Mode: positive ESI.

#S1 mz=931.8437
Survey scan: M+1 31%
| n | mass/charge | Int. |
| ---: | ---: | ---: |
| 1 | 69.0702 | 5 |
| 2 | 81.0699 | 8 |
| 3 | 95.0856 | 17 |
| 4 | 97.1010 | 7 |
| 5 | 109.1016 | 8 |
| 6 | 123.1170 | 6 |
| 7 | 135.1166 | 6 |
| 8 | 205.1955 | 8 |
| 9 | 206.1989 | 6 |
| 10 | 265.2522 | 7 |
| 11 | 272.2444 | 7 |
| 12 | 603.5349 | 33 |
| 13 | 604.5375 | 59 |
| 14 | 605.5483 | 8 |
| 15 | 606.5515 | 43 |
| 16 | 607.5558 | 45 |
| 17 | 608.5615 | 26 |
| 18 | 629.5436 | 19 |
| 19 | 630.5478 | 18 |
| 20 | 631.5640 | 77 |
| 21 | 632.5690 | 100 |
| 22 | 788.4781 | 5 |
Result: The ion is C58H111N2O6+. This ion alone may not settle the call. (p = 0.94). RT 889 s. Energy setting: 22.5.
Fragment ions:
- 69.0702: C5H9+
- 81.0699: C6H9+
- 95.0856: C7H11+
- 97.1010: C7H13+
- 109.1016: C8H13+
- 123.1170: C9H15+
- 135.1166: C10H15+
- 205.1955: C15H25+
- 265.2522: C18H33O+
- 603.5349: C39H71O4+
- 608.5615: C38H74NO4+
- 629.5436: C36H73N2O6+
- 630.5478: C40H72NO4+

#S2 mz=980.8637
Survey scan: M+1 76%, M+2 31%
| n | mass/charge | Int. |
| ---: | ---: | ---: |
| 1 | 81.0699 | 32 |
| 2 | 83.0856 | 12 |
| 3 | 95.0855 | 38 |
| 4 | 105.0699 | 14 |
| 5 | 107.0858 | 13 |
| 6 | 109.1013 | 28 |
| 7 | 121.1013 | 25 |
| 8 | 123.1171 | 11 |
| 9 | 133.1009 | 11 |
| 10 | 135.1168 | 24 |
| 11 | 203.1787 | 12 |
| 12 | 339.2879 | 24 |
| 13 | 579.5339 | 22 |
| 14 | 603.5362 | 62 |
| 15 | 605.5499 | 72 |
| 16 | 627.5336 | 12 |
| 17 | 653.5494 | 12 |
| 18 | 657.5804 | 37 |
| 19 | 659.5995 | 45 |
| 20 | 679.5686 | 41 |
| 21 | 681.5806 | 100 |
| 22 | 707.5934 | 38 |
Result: Level 3: TG 60:6 | C63H110O6 | [M+NH4]+. Only the total of carbons and double bonds is known. RT 890 s. Energy setting: 22.5.
Fragment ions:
- 81.0699: C6H9+
- 83.0856: C6H11+
- 95.0855: C7H11+
- 105.0699: C8H9+
- 107.0858: C8H11+
- 109.1013: C8H13+
- 121.1013: C9H13+
- 123.1171: C9H15+
- 133.1009: C10H13+
- 135.1168: C10H15+
- 203.1787: C15H23+
- 339.2879: C21H39O3+
- 579.5339: C37H71O4+
- 603.5362: C39H71O4+
- 605.5499: C39H73O4+
- 627.5336: C41H71O4+
- 653.5494: C43H73O4+
- 657.5804: C43H77O4+
- 659.5995: C43H79O4+
- 679.5686: C45H75O4+
- 681.5806: C45H77O4+
- 707.5934: C47H79O4+

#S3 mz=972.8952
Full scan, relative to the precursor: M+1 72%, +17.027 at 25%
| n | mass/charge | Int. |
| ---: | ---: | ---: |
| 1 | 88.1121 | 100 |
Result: The ion is C62H118NO6+. Likely class: Glycerolipids. (p = 0.91). RT 889 s. Energy setting: 22.5.

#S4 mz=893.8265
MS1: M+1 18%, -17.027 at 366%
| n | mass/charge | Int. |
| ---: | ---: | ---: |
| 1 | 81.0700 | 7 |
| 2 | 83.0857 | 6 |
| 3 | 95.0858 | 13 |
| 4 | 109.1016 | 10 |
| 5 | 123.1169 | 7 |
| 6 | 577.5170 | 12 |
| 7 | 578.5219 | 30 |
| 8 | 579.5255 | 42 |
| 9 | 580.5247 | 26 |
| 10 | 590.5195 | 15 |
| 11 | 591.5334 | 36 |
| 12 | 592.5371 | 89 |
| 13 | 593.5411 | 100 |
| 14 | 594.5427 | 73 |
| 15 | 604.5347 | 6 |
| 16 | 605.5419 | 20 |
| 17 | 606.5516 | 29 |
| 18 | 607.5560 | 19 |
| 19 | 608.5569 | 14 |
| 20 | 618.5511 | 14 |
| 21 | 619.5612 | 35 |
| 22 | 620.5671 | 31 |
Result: The ion is C55H109N2O6+. This ion alone may not settle the call. (p = 0.98). RT 888 s. Energy setting: 22.5.
Fragment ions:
- 81.0700: C6H9+
- 83.0857: C6H11+
- 95.0858: C7H11+
- 109.1016: C8H13+
- 123.1169: C9H15+
- 594.5427: C37H72NO4+
- 619.5612: C35H75N2O6+

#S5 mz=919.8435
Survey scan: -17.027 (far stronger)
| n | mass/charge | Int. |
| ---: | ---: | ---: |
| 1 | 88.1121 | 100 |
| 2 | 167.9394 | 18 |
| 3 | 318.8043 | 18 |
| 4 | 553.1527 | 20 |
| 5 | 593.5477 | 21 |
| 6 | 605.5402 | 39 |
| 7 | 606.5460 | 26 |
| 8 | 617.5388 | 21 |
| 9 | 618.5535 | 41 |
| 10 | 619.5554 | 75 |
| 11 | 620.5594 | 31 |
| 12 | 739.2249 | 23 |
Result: The ion is C57H111N2O6+. This ion alone may not settle the call. (p = 0.98). RT 889 s. Energy setting: 22.5.
Fragment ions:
- 88.1121: C5H14N+
- 593.5477: C38H73O4+
- 605.5402: C38H71NO4+•
- 606.5460: C38H72NO4+
- 617.5388: C39H71NO4+•
- 619.5554: C39H73NO4+•

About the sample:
Species: Homo sapiens
Acquired on: Thermo Q Exactive Orbitrap
Study design: Monophasic lipid extraction was characterised in HepG2 cancer cells. Cells were treated with a desaturase inhibitor for 24 h and compared with untreated controls to see changes in lipid families.
Method: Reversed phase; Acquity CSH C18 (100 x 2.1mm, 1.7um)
Material: HepG2 cells
Strain: HepG2
Time: 24 h
Treatment: untreated control
Project: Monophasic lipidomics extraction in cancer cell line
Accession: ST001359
